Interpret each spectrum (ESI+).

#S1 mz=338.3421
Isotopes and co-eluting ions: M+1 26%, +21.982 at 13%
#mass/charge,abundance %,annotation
57.0708,50.0,C4H9+
69.0707,46.0,C5H9+
71.0864,43.0,C5H11+
81.0707,38.9,C6H9+
83.0863,80.9,C6H11+
95.0862,49.9,C7H11+
97.1018,100.0,C7H13+
109.1018,45.1,C8H13+
111.1174,41.2,C8H15+
135.1171,44.8,C10H15+
149.1329,40.6,C11H17+
303.3052,57.6,C22H39+
321.3157,42.7,C22H41O+
338.3423,88.5,C22H44NO+ precursor
Result: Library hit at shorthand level: FA 22:1 amide | C22H43NO | [M+H]+. Retention time: 405 s. Collision energy 27.5.

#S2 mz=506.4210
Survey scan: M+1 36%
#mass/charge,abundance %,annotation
57.0708,65.5,C4H9+
60.0817,39.1,
71.0864,78.5,C5H11+
80.9486,2.6,
85.1019,100.0,C6H13+
90.9772,3.0,
97.0070,11.9,
98.9196,2.9,
99.1174,12.7,C7H15+
128.9539,2.7,
149.0237,43.7,C8H5O3+
167.0344,8.8,C8H7O4+
191.0704,5.4,C11H11O3+
209.0813,8.4,C11H13O4+
Result: Ion formula C31H56NO4+; adduct and structure open. Retention time: 457 s. Collision energy 27.5.

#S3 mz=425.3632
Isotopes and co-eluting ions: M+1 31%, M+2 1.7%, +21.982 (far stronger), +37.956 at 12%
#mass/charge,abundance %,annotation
57.0708,45.2,C4H9+
71.0864,100.0,C5H11+
81.0706,12.0,C6H9+
85.1019,65.4,C6H13+
89.0603,4.1,
90.9773,8.0,
97.0071,6.8,
109.0653,9.5,C7H9O+
127.0757,16.5,C7H11O2+
127.1486,5.0,C9H19+
155.0706,50.3,C8H11O3+
197.1177,12.2,
215.1284,13.8,
220.9349,10.0,
Result: Level 2: DINCH | C26H48O4 | [M+H]+ | CC(C)CCCCCCOC(=O)C1CCCCC1C(=O)OCCCCCCC(C)C. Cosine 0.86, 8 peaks. Retention time: 463 s. Collision energy 27.5.

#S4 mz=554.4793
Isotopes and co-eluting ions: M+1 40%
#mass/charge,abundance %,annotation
83.0862,16.8,C6H11+
95.0862,18.5,C7H11+
97.0084,26.2,
97.1018,18.7,C7H13+
107.0858,12.7,C8H11+
109.1016,17.8,C8H13+
121.1016,14.9,C9H13+
135.1173,25.3,C10H15+
223.0641,16.5,
232.9080,16.7,
283.2274,100.0,C17H31O3+
309.6860,12.8,
311.2581,81.2,
519.4422,46.4,C33H59O4+
Result: [M+NH4]+ of DG 14:1_16:1, C33H60O5 (rule-based lipid annotation). Retention time: 556 s. Collision energy 27.5.

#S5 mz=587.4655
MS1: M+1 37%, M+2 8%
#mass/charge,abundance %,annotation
79.8923,1.6,
89.0604,2.6,
97.0061,4.6,
104.0732,1.7,
105.0704,2.9,C8H9+
133.0862,2.3,
151.0970,1.7,C6H15O4+
245.8232,1.6,
311.2588,6.9,C19H35O3+
333.2410,5.9,C19H34NaO3+
360.0452,2.0,
404.4038,1.7,
420.9054,1.7,
587.4658,100.0,C35H64NaO5+ precursor
Result: Tentative composition C35H64NaO5+. Retention time: 627 s. Collision energy 27.5.

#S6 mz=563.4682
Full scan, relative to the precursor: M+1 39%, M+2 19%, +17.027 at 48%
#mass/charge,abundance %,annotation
57.0707,2.8,
80.9486,2.6,
97.0082,11.9,
153.0553,2.3,
181.0501,6.6,C9H9O4+
191.1071,4.4,C12H15O2+
209.1176,96.1,C12H17O3+
216.9234,5.2,
237.1126,100.0,C13H17O4+
265.1805,2.8,
293.1751,5.2,C17H25O4+
297.1705,3.2,
Result: Likely formula C35H62O5 ([M+H]+, ion C35H63O5+). Retention time: 641 s. Collision energy 27.5.

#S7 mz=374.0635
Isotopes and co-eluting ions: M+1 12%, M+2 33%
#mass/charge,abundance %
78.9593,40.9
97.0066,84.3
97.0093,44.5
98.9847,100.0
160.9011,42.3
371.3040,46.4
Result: Unassigned. Retention time: 669 s. Collision energy 27.5.

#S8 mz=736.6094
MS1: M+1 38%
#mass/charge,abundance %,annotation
67.0551,11.5,C5H7+
74.0972,100.0,
81.0706,11.2,C6H9+
83.0862,6.5,C6H11+
95.0862,9.0,C7H11+
97.0082,11.8,
109.1017,31.6,C8H13+
121.1016,6.9,C9H13+
123.1174,5.2,C9H15+
135.1171,6.9,C10H15+
173.1177,12.2,C9H17O3+
237.2220,7.4,C16H29O+
465.3587,66.5,C28H49O5+
547.4736,25.7,C35H63O4+
Result: Ion formula C44H82NO7+; adduct and structure open. Retention time: 675 s. Collision energy 27.5.

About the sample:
Sample origin: Homo sapiens
Mass spectrometer: Thermo Q Exactive Orbitrap
Treatment: adipogenic differentiation cocktail
Time: day 6
Method: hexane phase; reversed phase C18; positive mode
Extract: hexane phase
Material: Adipocyte spheroids
Strain: TERT-hWA
Title: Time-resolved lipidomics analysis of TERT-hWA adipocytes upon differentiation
